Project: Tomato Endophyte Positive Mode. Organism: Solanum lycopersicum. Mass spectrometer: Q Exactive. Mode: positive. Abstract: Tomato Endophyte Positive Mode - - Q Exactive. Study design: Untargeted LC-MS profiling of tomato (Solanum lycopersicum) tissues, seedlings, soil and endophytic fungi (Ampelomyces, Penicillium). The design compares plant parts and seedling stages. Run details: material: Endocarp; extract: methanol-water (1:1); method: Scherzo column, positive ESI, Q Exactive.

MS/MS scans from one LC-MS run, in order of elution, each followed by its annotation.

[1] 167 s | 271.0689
72.045;0.05|82.065;0.05 C5H8N+
84.045;0.09 C4H6NO+|110.060;0.35 C6H8NO+
127.087;0.90 C6H11N2O+|128.071;0.08 C6H10NO2+
142.027;0.42|155.043;0.06
156.066;0.33|157.011;0.05
173.092;1.00 C7H13N2O3+ (H3PO4 lost)|208.037;0.12
254.027;0.08|271.068;0.21 C7H16N2O7P+ (precursor)
-> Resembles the [M+H]+ spectrum of a known compound (O=C(O)CCC(NCCOP(=O)(O)O)C(=O)O, m/z 272.0530); the precursor differs by +HN -O. Likely C7H15N2O7P, observed as [M+H]+. The formula is firmer than the structure.

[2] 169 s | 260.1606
72.081;0.74 C4H10N+|84.045;0.47 C4H6NO+
84.081;0.06 C5H10N+|86.097;0.13 C5H12N+
101.071;0.04|116.071;0.07 C5H10NO2+
130.050;0.04 C5H8NO3+|143.118;0.11 C7H15N2O+
144.066;1.00 C6H10NO3+|157.134;0.04
161.092;0.94 C6H13N2O3+ (C5H9NO lost)|242.151;0.06 C11H20N3O3+ (H2O lost)
243.134;0.08 C11H19N2O4+ (NH3 lost)|260.162;0.15 C11H22N3O4+ (precursor)
-> Likely formula C11H21N3O4 ([M+H]+, ion C11H22N3O4+). Likely class: Carboxylic acids and derivatives. (p = 1.00).
Ranked candidates for C11H21N3O4 [M+H]+: COC(=O)C(CCC(N)=O)NC(=O)C(N)C(C)C (in silico): 0.14 | none of these: 0.86

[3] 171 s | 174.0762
72.081;0.09 C4H10N+|82.065;0.26 C5H8N+ (C2H4O4 lost)
85.065;0.03|100.076;0.03
128.071;1.00 C6H10NO2+ (CH2O2 lost)|156.102;0.03
156.139;0.12|157.142;0.06
174.076;0.13 C7H12NO4+ (precursor)
-> Likely formula C7H11NO4 ([M+H]+, ion C7H12NO4+). Likely class: Carboxylic acids and derivatives. (p = 0.94)

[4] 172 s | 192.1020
84.045;0.05 C4H6NO+|118.065;0.08 C8H8N+ (C3H6O2 lost)
120.081;0.06 C8H10N+ (C3H4O2 lost)|121.029;1.00 C7H5O2+ (C4H9N lost)
130.065;0.05 C9H8N+ (C2H6O2 lost)|145.032;0.07
146.060;0.44 C9H8NO+ (C2H6O lost)|147.068;0.21 C9H9NO+•
148.076;0.32 C9H10NO+ (C2H4O lost)|162.056;0.05
163.062;0.06|164.071;0.07 C9H10NO2+ (C2H4 lost)
174.055;0.06|192.102;0.54 C11H14NO2+ (precursor)
-> The ion is C11H14NO2+. (p = 0.99)

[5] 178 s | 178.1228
86.060;0.06 C4H8NO+ (C7H8 lost)|91.054;0.41 C7H7+ (C4H9NO lost)
94.065;0.05 C6H8N+ (C5H8O lost)|96.016;0.05
109.029;0.09|119.049;0.76 C8H7O+ (C3H9N lost)
122.060;0.15 C7H8NO+ (C4H8 lost)|122.097;0.04 C8H12N+ (C3H4O lost)
132.066;0.08|136.076;0.05 C8H10NO+ (C3H6 lost)
150.055;0.08|150.092;0.14 C9H12NO+ (C2H4 lost)
160.076;0.05|178.123;1.00 C11H16NO+ (precursor)
-> The ion is C11H16NO+. (p = 1.00)

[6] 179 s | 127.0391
71.049;0.15 C4H7O+ (C2O2 lost)|81.034;0.30 C5H5O+ (CH2O2 lost)
82.065;0.01|83.013;0.01
84.992;0.01|85.029;0.04 C4H5O2+ (C2H2O lost)
97.029;0.01|99.044;0.35 C5H7O2+ (CO lost)
109.029;0.46 C6H5O2+ (H2O lost)|110.024;0.01
127.039;1.00 C6H7O3+ (precursor)
-> The ion is C6H7O3+. (p = 1.00)

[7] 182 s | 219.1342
84.045;0.25 C4H6NO+|86.097;1.00 C5H12N+
87.055;0.07 C3H7N2O+|110.060;0.06 C6H8NO+
112.076;0.06 C6H10NO+|128.071;0.13 C6H10NO2+ (C3H9NO2 lost)
130.050;0.21 C5H8NO3+ (C4H11NO lost)|132.102;0.86 C6H14NO2+ (C3H5NO2 lost)
146.060;0.10|156.066;0.72 C7H10NO3+ (C2H9NO lost)
173.093;0.07 C7H13N2O3+ (C2H6O lost)|173.129;0.45 C8H17N2O2+ (CH2O2 lost)
201.123;0.07|219.133;0.16 C9H19N2O4+ (precursor)
-> Likely formula C9H18N2O4 ([M+H]+, ion C9H19N2O4+). Likely class: Carboxylic acids and derivatives. (p = 0.99)

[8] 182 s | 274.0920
84.045;0.38 C4H6NO+|97.029;0.92 C5H5O2+
109.029;0.17 C6H5O2+|114.055;0.17 C5H8NO2+
127.039;0.07 C6H7O3+|130.050;1.00 C5H8NO3+
142.050;0.21 C6H8NO3+|154.050;0.11 C7H8NO3+
164.071;0.15 C9H10NO2+|192.066;0.20 C10H10NO3+ (CH6O4 lost)
226.071;0.17 C10H12NO5+ (CH4O2 lost)|238.071;0.53 C11H12NO5+ (2 H2O lost)
256.081;0.21 C11H14NO6+ (H2O lost)|274.091;0.07 C11H16NO7+ (precursor)
-> The ion is C11H16NO7+. Likely class: Carboxylic acids and derivatives. (p = 0.99).
Ranked candidates for C11H17NO8 [M+H-H2O]+: N-Fructosyl pyroglutamate, O=C(O)C1CCC(=O)N1CC1(O)OC(CO)C(O)C1O: 0.12 | O=C(O)C1CCC(=O)N1CC1(O)OCC(O)C(O)C1O: 0.07 | O=C(CN1C(=O)CCC1C(=O)O)C(O)C(O)C(O)CO: 0.04 | none of these: 0.77

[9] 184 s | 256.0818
84.045;0.11 C4H6NO+|97.029;1.00 C5H5O2+
109.029;0.04 C6H5O2+|114.055;0.12 C5H8NO2+
127.039;0.06 C6H7O3+|130.050;0.11 C5H8NO3+
142.050;0.11 C6H8NO3+|164.071;0.04
182.097;0.09|192.066;0.07 C10H10NO3+ (CH2O2 + H2O lost)
226.071;0.06 C10H12NO5+ (CH2O lost)|228.103;0.06
238.071;0.09 C11H12NO5+ (H2O lost)|256.082;0.08 C11H14NO6+ (precursor)
-> The ion is C11H14NO6+. (p = 0.99) Possibly an in-source product of 8.

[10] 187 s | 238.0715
81.034;0.33 C5H5O+|84.045;0.34 C4H6NO+
97.029;0.19 C5H5O2+|109.029;0.90 C6H5O2+
114.055;0.30 C5H8NO2+|126.055;0.18 C6H8NO2+
142.050;0.33 C6H8NO3+ (C5H4O2 lost)|146.060;0.17 C9H8NO+ (C2H4O4 lost)
154.050;0.58 C7H8NO3+ (C4H4O2 lost)|164.071;0.73 C9H10NO2+ (C2H2O3 lost)
192.066;1.00 C10H10NO3+ (CH2O2 lost)|192.102;0.20
220.097;0.35|238.072;0.86 C11H12NO5+ (precursor)
-> Likely formula C11H11NO5 ([M+H]+, ion C11H12NO5+). Likely class: Carboxylic acids and derivatives. (p = 0.80).
Ranked candidates for C11H11NO5 [M+H]+: O=C(CN1C(=O)CCC1C(=O)O)c1ccco1: 0.38 | none of these: 0.62

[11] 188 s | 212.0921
81.034;0.23 C5H5O+|83.049;0.24 C5H7O+
86.060;0.63 C4H8NO+|87.044;0.36 C4H7O2+
98.060;0.67 C5H8NO+|111.044;0.44 C6H7O2+
124.076;0.21 C7H10NO+ (C3H4O3 lost)|127.039;0.41 C6H7O3+ (C4H7NO lost)
136.076;0.72 C8H10NO+ (C2H4O3 lost)|138.092;0.34 C8H12NO+ (C2H2O3 lost)
152.071;0.62 C8H10NO2+ (C2H4O2 lost)|166.087;0.79 C9H12NO2+ (CH2O2 lost)
194.082;0.73 C10H12NO3+ (H2O lost)|212.092;1.00 C10H14NO4+ (precursor)
-> The ion is C10H14NO4+. (p = 0.99)

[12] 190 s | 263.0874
84.045;0.71 C4H6NO+|116.034;0.30 C4H6NO3+
119.061;0.14 C7H7N2+|130.050;0.42 C5H8NO3+
134.045;0.38 C4H8NO4+|136.039;1.00 C7H6NO2+
148.063;0.14 C8H8N2O+•|154.050;0.24 C7H8NO3+
164.034;0.26 C8H6NO3+ (CH9NO4 lost)|165.066;0.17 C8H9N2O2+ (CH6O5 lost)
182.045;0.41 C8H8NO4+ (CH7NO3 lost)|200.055;0.14 C8H10NO5+ (CH5NO2 lost)
210.040;0.23 C9H8NO5+ (2 H2O + NH3 lost)|228.051;0.27 C9H10NO6+ (H2O + NH3 lost)
-> Likely formula C9H14N2O7 ([M+H]+, ion C9H15N2O7+). Likely class: Carboxylic acids and derivatives. (p = 0.99).
Ranked candidates for C9H14N2O7 [M+H]+: NC(=O)CCC(NC(=O)C(O)CC(=O)O)C(=O)O (in silico): 0.16 | NC(CCC(=O)O)C(=O)NC(CC(=O)O)C(=O)O: 0.07 | none of these: 0.77

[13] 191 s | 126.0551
70.065;0.03 C4H8N+ (C2O2 lost)|71.049;0.06 C4H7O+ (C2HNO lost)
80.050;0.15 C5H6N+ (CH2O2 lost)|81.034;0.13 C5H5O+ (CH3NO lost)
84.045;0.06 C4H6NO+ (C2H2O lost)|84.081;0.02
84.960;0.12|98.060;0.09 C5H8NO+ (CO lost)
99.044;0.13 C5H7O2+ (HCN lost)|102.970;0.05
108.044;0.58 C6H6NO+ (H2O lost)|109.029;0.16 C6H5O2+ (NH3 lost)
120.981;0.06|126.055;1.00 C6H8NO2+ (precursor)
-> The ion is C6H8NO2+. Likely class: Phenols. (p = 1.00)

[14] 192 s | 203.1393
72.081;1.00 C4H10N+|86.097;0.25 C5H12N+
97.029;0.03|104.071;0.09 C4H10NO2+ (C5H9NO lost)
132.102;0.22 C6H14NO2+ (C3H5NO lost)|136.062;0.04
157.133;0.03|172.952;0.04
174.091;0.03|186.092;0.07
203.138;0.03 C9H19N2O3+ (precursor)
-> Likely formula C9H18N2O3 ([M+H]+, ion C9H19N2O3+). (p = 0.97)

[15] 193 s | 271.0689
72.045;0.04|82.065;0.04 C5H8N+
84.045;0.06 C4H6NO+|110.060;0.30 C6H8NO+
112.076;0.04|127.087;0.78 C6H11N2O+
128.071;0.07 C6H10NO2+|138.056;0.04
142.027;0.42|156.066;0.28
173.092;1.00 C7H13N2O3+ (H3PO4 lost)|208.037;0.10
254.043;0.08 C7H13NO7P+ (NH3 lost)|271.069;0.28 C7H16N2O7P+ (precursor)
-> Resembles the [M+H]+ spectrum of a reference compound (O=C(O)CCC(NCCOP(=O)(O)O)C(=O)O, m/z 272.0530); the precursor differs by +HN -O. Formula C7H15N2O7P, [M+H]+. The scaffold is a hypothesis.

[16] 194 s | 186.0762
84.045;0.14 C4H6NO+|85.029;0.19 C4H5O2+
86.097;0.05 C5H12N+ (C3O4 lost)|88.039;1.00 C3H6NO2+ (C5H6O2 lost)
98.060;0.05 C5H8NO+ (C3H4O3 lost)|112.076;0.10 C6H10NO+ (C2H2O3 lost)
114.055;0.30 C5H8NO2+ (C3H4O2 lost)|126.055;0.13 C6H8NO2+ (C2H4O2 lost)
138.055;0.09 C7H8NO2+ (CH4O2 lost)|140.071;0.23 C7H10NO2+ (CH2O2 lost)
144.066;0.05 C6H10NO3+ (C2H2O lost)|168.066;0.04 C8H10NO3+ (H2O lost)
168.102;0.05|186.076;0.21 C8H12NO4+ (precursor)
-> The ion is C8H12NO4+. (p = 1.00)

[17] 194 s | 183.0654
81.070;0.28 C6H9+|95.049;0.52 C6H7O+ (C3H4O3 lost)
101.023;0.48 C4H5O3+ (C5H6O lost)|109.029;0.29 C6H5O2+ (C3H6O2 lost)
109.065;0.64 C7H9O+ (C2H2O3 lost)|111.044;0.53 C6H7O2+ (C3H4O2 lost)
113.060;0.33 C6H9O2+ (C3H2O2 lost)|123.044;0.64 C7H7O2+ (C2H4O2 lost)
137.060;0.89 C8H9O2+ (CH2O2 lost)|141.055;0.81 C7H9O3+ (C2H2O lost)
157.018;0.43|165.055;0.64 C9H9O3+ (H2O lost)
173.013;0.29|183.065;1.00 C9H11O4+ (precursor)
-> Likely formula C9H10O4 ([M+H]+, ion C9H11O4+). (p = 0.85).
Ranked candidates for C9H10O4 [M+H]+: Hydroxyphenyllactic acid, O=C(O)C(O)Cc1ccc(O)cc1: 0.15 | none of these: 0.85

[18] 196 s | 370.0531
97.029;0.14 C5H5O2+|105.001;0.03
110.071;0.02|119.011;0.38 C5H4NaO2+
120.966;0.52|136.062;0.52 C5H6N5+ protonated adenine
158.044;1.00|191.074;0.08
208.100;0.05|234.998;0.21
250.094;0.25|272.075;0.07
370.053;0.28 C10H14N5NaO7P+ (precursor)
-> Level 2: adenosine 5'-monophosphate | C10H14N5O7P | [M+Na]+ | Nc1ncnc2c1ncn2C1OC(COP(=O)(O)O)C(O)C1O. Class: Purine nucleotides.

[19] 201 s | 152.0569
109.051;0.01 C4H5N4+ (HNCO lost)|110.035;0.07 C4H4N3O+ (CH2N2 lost)
128.046;0.04|134.046;0.01 C5H4N5+ (H2O lost)
135.030;0.12 C5H3N4O+ (NH3 lost)|136.015;0.01
152.057;1.00 C5H6N5O+ (precursor)
-> Level 2: guanine | C5H5N5O | [M+H]+ | Nc1nc(O)c2[nH]cnc2n1

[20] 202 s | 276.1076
81.034;0.03|84.045;0.20 C4H6NO+
84.081;0.04|96.044;0.12 C5H6NO+
97.029;0.04|98.060;0.09 C5H8NO+
109.029;0.04|126.055;0.32 C6H8NO2+
127.039;0.02|138.055;1.00 C7H8NO2+
144.066;0.22 C6H10NO3+|168.066;0.14 C8H10NO3+
186.076;0.09 C8H12NO4+ (C3H6O3 lost)|276.105;0.03 C11H18NO7+ (precursor)
-> The ion is C11H18NO7+. Likely class: Organooxygen compounds. (p = 1.00)

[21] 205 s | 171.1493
72.045;0.02|72.081;0.27 C4H10N+ (C5H9NO lost)
83.049;1.00 C5H7O+ (C4H12N2 lost)|86.097;0.06 C5H12N+ (C4H7NO lost)
89.071;0.03|89.107;0.03
111.044;0.04|112.076;0.06 C6H10NO+ (C3H9N lost)
125.060;0.02|153.055;0.02
154.123;0.74 C9H16NO+ (NH3 lost)|171.149;0.15 C9H19N2O+ (precursor)
-> Likely formula C9H18N2O ([M+H]+, ion C9H19N2O+). (p = 0.99).
Ranked candidates for C9H18N2O [M+H]+: N-(4-aminobutyl)-3-methylbut-2-enamide, CC(C)=CC(=O)NCCCCN: 0.36 | N-(4-aminobutyl)-2-methylbut-2-enamide, CC=C(C)C(=O)NCCCCN: 0.12 | none of these: 0.52

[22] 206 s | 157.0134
71.013;0.11 C3H3O2+ (C3H2O3 lost)|73.029;0.05 C3H5O2+ (C3O3 lost)
83.013;1.00 C4H3O2+ (C2H2O3 lost)|83.049;0.03
85.029;0.60 C4H5O2+ (C2O3 lost)|86.097;0.14
101.023;0.19 C4H5O3+ (C2O2 lost)|111.008;0.22 C5H3O3+ (CH2O2 lost)
113.023;0.12 C5H5O3+ (CO2 lost)|128.986;0.04
129.018;0.48 C5H5O4+ (CO lost)|139.003;0.04
146.997;0.10|157.013;0.32 C6H5O5+ (precursor)
-> Level 4: C6H5O5+.

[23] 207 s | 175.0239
70.065;0.02|72.081;0.03
73.029;0.03|83.013;0.85 C4H3O2+ (C2H4O4 lost)
85.029;0.05 C4H5O2+ (C2H2O4 lost)|101.023;1.00 C4H5O3+ (C2H2O3 lost)
111.008;0.08 C5H3O3+ (CH2O2 + H2O lost)|127.039;0.03
128.986;0.03|129.018;0.16 C5H5O4+ (CH2O2 lost)
139.003;0.06|146.997;0.04
157.013;0.10 C6H5O5+ (H2O lost)|175.024;0.05 C6H7O6+ (precursor)
-> The ion is C6H7O6+. (p = 1.00)

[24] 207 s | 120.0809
91.054;0.04 C7H7+ (CH3N lost)|93.070;0.10 C7H9+ (HCN lost)
95.049;0.02|103.054;0.38 C8H7+ (NH3 lost)
118.065;0.01|120.081;1.00 C8H10N+ (precursor)
-> The ion is C8H10N+. (p = 1.00)

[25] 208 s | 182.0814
81.034;0.03 C5H5O+|86.060;0.03 C4H8NO+ (C5H4O2 lost)
97.029;0.03 C5H5O2+ (C4H7NO lost)|112.076;0.10 C6H10NO+ (C3H2O2 lost)
114.055;0.04 C5H8NO2+ (C4H4O lost)|122.060;0.07 C7H8NO+ (C2H4O2 lost)
124.039;0.04 C6H6NO2+ (C3H6O lost)|136.076;0.21 C8H10NO+ (CH2O2 lost)
137.047;0.04 C7H7NO2+•|138.055;0.04 C7H8NO2+ (C2H4O lost)
140.071;0.05 C7H10NO2+ (C2H2O lost)|154.086;0.13 C8H12NO2+ (CO lost)
164.071;0.21 C9H10NO2+ (H2O lost)|182.081;1.00 C9H12NO3+ (precursor)
-> The ion is C9H12NO3+. (p = 0.99)

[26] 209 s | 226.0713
84.045;0.55 C4H6NO+|96.044;0.06 C5H6NO+
97.029;1.00 C5H5O2+|106.065;0.06 C7H8N+
110.060;0.05 C6H8NO+|114.055;0.11 C5H8NO2+
124.076;0.06 C7H10NO+|130.050;0.57 C5H8NO3+ (C5H4O2 lost)
134.060;0.10 C8H8NO+ (C2H4O4 lost)|152.071;0.28 C8H10NO2+ (C2H2O3 lost)
162.055;0.17 C9H8NO2+ (CH2O2 + H2O lost)|180.066;0.64 C9H10NO3+ (CH2O2 lost)
208.061;0.11 C10H10NO4+ (H2O lost)|226.071;0.34 C10H12NO5+ (precursor)
-> The ion is C10H12NO5+. Likely class: Carboxylic acids and derivatives. (p = 1.00)

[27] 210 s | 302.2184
70.066;0.17 C4H8N+|86.097;0.70 C5H12N+
112.087;0.05 C5H10N3+|115.087;0.03 C5H11N2O+
128.071;0.02|130.086;0.23 C6H12NO2+
140.034;0.13 C6H6NO3+|156.113;0.17 C7H14N3O+
172.108;0.37 C7H14N3O2+|189.135;0.06 C7H17N4O2+
253.166;0.04 C12H21N4O2+ (CH7NO lost)|284.076;0.09
285.192;0.06 C13H25N4O3+ (NH3 lost)|302.218;1.00 C13H28N5O3+ (precursor)
-> Likely formula C13H27N5O3 ([M+H]+, ion C13H28N5O3+). Likely class: Carboxylic acids and derivatives. (p = 0.99)

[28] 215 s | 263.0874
71.013;0.04 C3H3O2+|81.034;0.06
84.045;0.75 C4H6NO+|88.039;0.06 C3H6NO2+
89.024;0.05|98.984;0.06
100.989;0.04|109.029;0.05 C6H5O2+
129.066;0.04|130.050;1.00 C5H8NO3+
134.045;0.16 C4H8NO4+|147.077;0.03 C5H11N2O3+
200.056;0.08 C8H10NO5+ (CH5NO2 lost)|246.061;0.03 C9H12NO7+ (NH3 lost)
-> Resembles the [M+H]+ spectrum of .gamma.-Glutamyl-L-glutamic Acid (NC(CCC(=O)NC(CCC(=O)O)C(=O)O)C(=O)O, m/z 277.1030); the precursor differs by -CH2. Formula C9H14N2O7, [M+H]+. The link is tentative.

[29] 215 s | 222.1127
88.039;0.09 C3H6NO2+|91.054;0.42 C7H7+
106.050;0.13 C3H8NO3+|107.049;0.06 C7H7O+
118.041;0.12 C8H6O+•|119.049;0.67 C8H7O+
130.086;0.05 C6H12NO2+ (C6H4O lost)|135.044;0.39 C8H7O2+ (C4H9NO lost)
148.076;0.05 C9H10NO+ (C3H6O2 lost)|163.039;0.17 C9H7O3+ (C3H9N lost)
176.071;0.06 C10H10NO2+ (C2H6O lost)|176.092;0.10
178.123;0.50 C11H16NO+ (CO2 lost)|222.113;1.00 C12H16NO3+ (precursor)
-> The ion is C12H16NO3+. (p = 1.00)

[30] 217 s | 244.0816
84.045;0.47 C4H6NO+|97.029;0.77 C5H5O2+
110.060;0.03|114.055;0.08 C5H8NO2+
130.050;1.00 C5H8NO3+|134.060;0.05 C8H8NO+
142.050;0.07 C6H8NO3+|152.071;0.12 C8H10NO2+ (C2H4O4 lost)
162.055;0.09 C9H8NO2+ (CH6O4 lost)|180.066;0.37 C9H10NO3+ (CH2O2 + H2O lost)
198.113;0.03|208.061;0.06 C10H10NO4+ (2 H2O lost)
226.071;0.46 C10H12NO5+ (H2O lost)|226.106;0.10
-> Likely formula C10H13NO6 ([M+H]+, ion C10H14NO6+). Likely class: Carboxylic acids and derivatives. (p = 0.98)
